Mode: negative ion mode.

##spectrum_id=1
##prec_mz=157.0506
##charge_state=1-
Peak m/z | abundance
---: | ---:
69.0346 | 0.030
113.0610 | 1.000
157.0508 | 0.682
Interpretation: C7H9O4-; most likely C7H10O4 as [M-H]-. No structure assigned. (p = 0.99).
Chance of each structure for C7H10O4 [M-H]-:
  4,5-dimethyl-2-oxooxolane-3-carboxylic acid, CC1OC(=O)C(C(=O)O)C1C 0.10
  2,3-dimethyl-5-oxooxolane-3-carboxylic acid, CC1OC(=O)CC1(C)C(=O)O 0.05
  2,4-dimethyl-5-oxotetrahydrofuran-3-carboxylic acid, CC1OC(=O)C(C)C1C(=O)O 0.05
  3,5-dimethyl-2-oxooxolane-3-carboxylic acid, CC1CC(C)(C(=O)O)C(=O)O1 0.03
  none of these 0.77
Peaks:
  113.0610: C6H9O2- loss of CO2
  157.0508: C7H9O4- (precursor)

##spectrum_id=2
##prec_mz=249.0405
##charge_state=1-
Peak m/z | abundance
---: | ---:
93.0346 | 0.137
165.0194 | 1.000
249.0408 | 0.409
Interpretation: C12H9O6-; most likely C12H10O6 as [M-H]-. No structure assigned. (p = 0.93).
Peaks:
  93.0346: C6H5O- loss of C6H4O5
  165.0194: C8H5O4- loss of C4H4O2
  249.0408: C12H9O6- (precursor)

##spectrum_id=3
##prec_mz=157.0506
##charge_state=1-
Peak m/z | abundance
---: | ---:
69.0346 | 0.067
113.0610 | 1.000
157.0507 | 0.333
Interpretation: C7H9O4-; most likely C7H10O4 as [M-H]-. No structure assigned. (p = 0.99).
Chance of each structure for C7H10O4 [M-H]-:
  4,5-dimethyl-2-oxooxolane-3-carboxylic acid, CC1OC(=O)C(C(=O)O)C1C 0.10
  2,3-dimethyl-5-oxooxolane-3-carboxylic acid, CC1OC(=O)CC1(C)C(=O)O 0.05
  2,4-dimethyl-5-oxotetrahydrofuran-3-carboxylic acid, CC1OC(=O)C(C)C1C(=O)O 0.05
  3,5-dimethyl-2-oxooxolane-3-carboxylic acid, CC1CC(C)(C(=O)O)C(=O)O1 0.03
  none of these 0.77
Peaks:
  69.0346: C4H5O- loss of C3H4O3
  113.0610: C6H9O2- loss of CO2
  157.0507: C7H9O4- (precursor)

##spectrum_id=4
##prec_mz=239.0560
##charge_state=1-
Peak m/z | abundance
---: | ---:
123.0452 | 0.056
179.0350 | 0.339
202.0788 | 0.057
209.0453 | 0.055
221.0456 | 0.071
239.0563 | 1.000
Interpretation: Ion formula C11H11O6-; adduct and structure open. (p = 1.00).
Peaks:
  123.0452: C7H7O2- loss of C4H4O4
  179.0350: C9H7O4- loss of C2H4O2
  209.0453: C10H9O5- loss of CH2O
  221.0456: C11H9O5- loss of H2O
  239.0563: C11H11O6- (precursor)

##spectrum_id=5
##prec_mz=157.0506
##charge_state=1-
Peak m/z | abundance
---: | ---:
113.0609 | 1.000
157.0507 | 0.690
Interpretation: C7H9O4-; most likely C7H10O4 as [M-H]-. No structure assigned. (p = 0.99).
Chance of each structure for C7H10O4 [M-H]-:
  4,5-dimethyl-2-oxooxolane-3-carboxylic acid, CC1OC(=O)C(C(=O)O)C1C 0.10
  2,3-dimethyl-5-oxooxolane-3-carboxylic acid, CC1OC(=O)CC1(C)C(=O)O 0.05
  2,4-dimethyl-5-oxotetrahydrofuran-3-carboxylic acid, CC1OC(=O)C(C)C1C(=O)O 0.05
  3,5-dimethyl-2-oxooxolane-3-carboxylic acid, CC1CC(C)(C(=O)O)C(=O)O1 0.03
  none of these 0.77
Peaks:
  113.0609: C6H9O2- loss of CO2
  157.0507: C7H9O4- (precursor)

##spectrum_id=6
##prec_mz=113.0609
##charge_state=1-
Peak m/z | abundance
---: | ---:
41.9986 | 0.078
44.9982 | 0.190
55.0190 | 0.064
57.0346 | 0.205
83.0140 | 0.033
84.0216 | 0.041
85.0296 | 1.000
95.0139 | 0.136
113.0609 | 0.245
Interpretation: C6H9O2-; most likely C6H10O2 as [M-H]-. No structure assigned. (p = 1.00).
Chance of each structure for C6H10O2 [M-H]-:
  2-Hexenoic acid, CCCC=CC(=O)O 0.20
  Cyclopentanecarboxylic acid, O=C(O)C1CCCC1 0.13
  1-methylcyclobutane-1-carboxylic acid, CC1(C(=O)O)CCC1 0.06
  none of these 0.61
Peaks:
  44.9982: CHO2- loss of C5H8
  55.0190: C3H3O- loss of C3H6O
  57.0346: C3H5O- loss of C3H4O
  85.0296: C4H5O2- loss of C2H4
  113.0609: C6H9O2- (precursor)

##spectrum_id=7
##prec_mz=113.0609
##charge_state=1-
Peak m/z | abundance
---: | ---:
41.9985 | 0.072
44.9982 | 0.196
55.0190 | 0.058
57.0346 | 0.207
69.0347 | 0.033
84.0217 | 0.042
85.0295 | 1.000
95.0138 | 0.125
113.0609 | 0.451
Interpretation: C6H9O2-; most likely C6H10O2 as [M-H]-. No structure assigned. (p = 1.00).
Chance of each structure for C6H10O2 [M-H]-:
  2-Hexenoic acid, CCCC=CC(=O)O 0.20
  Cyclopentanecarboxylic acid, O=C(O)C1CCCC1 0.13
  1-methylcyclobutane-1-carboxylic acid, CC1(C(=O)O)CCC1 0.06
  none of these 0.61
Peaks:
  44.9982: CHO2- loss of C5H8
  55.0190: C3H3O- loss of C3H6O
  57.0346: C3H5O- loss of C3H4O
  85.0295: C4H5O2- loss of C2H4
  113.0609: C6H9O2- (precursor)

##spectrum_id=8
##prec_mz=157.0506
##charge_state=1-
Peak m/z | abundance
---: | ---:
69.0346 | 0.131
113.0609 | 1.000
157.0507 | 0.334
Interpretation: C7H9O4-; most likely C7H10O4 as [M-H]-. No structure assigned. (p = 0.99).
Chance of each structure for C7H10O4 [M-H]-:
  4,5-dimethyl-2-oxooxolane-3-carboxylic acid, CC1OC(=O)C(C(=O)O)C1C 0.10
  2,3-dimethyl-5-oxooxolane-3-carboxylic acid, CC1OC(=O)CC1(C)C(=O)O 0.05
  2,4-dimethyl-5-oxotetrahydrofuran-3-carboxylic acid, CC1OC(=O)C(C)C1C(=O)O 0.05
  3,5-dimethyl-2-oxooxolane-3-carboxylic acid, CC1CC(C)(C(=O)O)C(=O)O1 0.03
  none of these 0.77
Peaks:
  69.0346: C4H5O- loss of C3H4O3
  113.0609: C6H9O2- loss of CO2
  157.0507: C7H9O4- (precursor)

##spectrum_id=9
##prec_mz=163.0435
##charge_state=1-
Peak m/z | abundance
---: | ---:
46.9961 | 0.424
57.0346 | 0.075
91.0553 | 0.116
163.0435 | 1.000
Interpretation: C6H11O3S-; most likely C6H12O3S as [M-H]-. No structure assigned. (p = 0.99).
Peaks:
  46.9961: CH3S- loss of C5H8O3
  57.0346: C3H5O- loss of C3H6O2S
  163.0435: C6H11O3S- (precursor)

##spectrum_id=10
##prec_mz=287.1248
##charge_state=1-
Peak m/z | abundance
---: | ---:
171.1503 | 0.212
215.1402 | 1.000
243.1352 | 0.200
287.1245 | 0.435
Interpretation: C12H19N2O6-; most likely C12H20N2O6 as [M-H]-. No structure assigned. Class: Carboxylic acids and derivatives. (p = 0.91).
Chance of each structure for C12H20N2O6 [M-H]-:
  CCOC(=O)C(=O)NCC(C)CCCNC(=O)C(=O)O 0.15
  CCOC(=O)C(=O)NCCCCCCNC(=O)C(=O)O 0.07
  none of these 0.78
Peaks:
  171.1503: C9H19N2O- loss of C3O5
  215.1402: C10H19N2O3- loss of C2O3
  243.1352: C11H19N2O4- loss of CO2
  287.1245: C12H19N2O6- (precursor)

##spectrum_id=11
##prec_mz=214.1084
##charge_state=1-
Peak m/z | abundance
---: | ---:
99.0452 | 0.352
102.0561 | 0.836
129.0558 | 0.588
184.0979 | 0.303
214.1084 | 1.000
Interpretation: C10H16NO4-; most likely C10H17NO4 as [M-H]-. No structure assigned. (p = 0.91).
Peaks:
  99.0452: C5H7O2- loss of C5H9NO2
  102.0561: C4H8NO2- loss of C6H8O2
  129.0558: C6H9O3- loss of C4H7NO
  184.0979: C9H14NO3- loss of CH2O
  214.1084: C10H16NO4- (precursor)

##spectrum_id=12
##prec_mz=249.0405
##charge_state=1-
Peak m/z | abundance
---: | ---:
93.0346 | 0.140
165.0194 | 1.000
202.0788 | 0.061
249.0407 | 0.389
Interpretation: C12H9O6-; most likely C12H10O6 as [M-H]-. No structure assigned. (p = 0.93).
Peaks:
  93.0346: C6H5O- loss of C6H4O5
  165.0194: C8H5O4- loss of C4H4O2
  249.0407: C12H9O6- (precursor)
